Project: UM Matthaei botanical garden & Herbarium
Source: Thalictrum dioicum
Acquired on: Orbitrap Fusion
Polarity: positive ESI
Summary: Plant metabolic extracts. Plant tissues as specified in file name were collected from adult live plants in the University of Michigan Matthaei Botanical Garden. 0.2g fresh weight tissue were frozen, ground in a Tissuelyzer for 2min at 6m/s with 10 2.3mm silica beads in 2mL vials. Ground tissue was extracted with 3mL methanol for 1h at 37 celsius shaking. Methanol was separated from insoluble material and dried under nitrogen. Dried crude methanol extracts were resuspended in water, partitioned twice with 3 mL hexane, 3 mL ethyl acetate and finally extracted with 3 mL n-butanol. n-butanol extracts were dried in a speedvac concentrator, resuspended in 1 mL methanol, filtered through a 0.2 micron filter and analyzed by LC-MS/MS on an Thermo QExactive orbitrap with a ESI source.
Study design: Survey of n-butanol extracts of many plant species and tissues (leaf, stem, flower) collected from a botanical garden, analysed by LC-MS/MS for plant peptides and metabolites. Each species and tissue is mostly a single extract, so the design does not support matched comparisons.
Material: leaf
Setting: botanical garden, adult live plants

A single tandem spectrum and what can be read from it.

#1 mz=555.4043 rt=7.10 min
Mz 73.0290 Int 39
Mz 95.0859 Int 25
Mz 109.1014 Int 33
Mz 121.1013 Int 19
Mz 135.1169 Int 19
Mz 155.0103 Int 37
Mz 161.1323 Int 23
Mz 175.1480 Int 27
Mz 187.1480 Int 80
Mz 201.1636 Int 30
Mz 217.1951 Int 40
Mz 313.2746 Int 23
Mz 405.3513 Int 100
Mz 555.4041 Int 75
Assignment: Composition C35H55O5+; not identified further. (p = 0.99).
Fragment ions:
555.4041: C35H55O5+ precursor
405.3513: C30H45+
313.2746: C19H37O3+
217.1951: C16H25+
109.1014: C8H13+
95.0859: C7H11+
73.0290: C3H5O2+
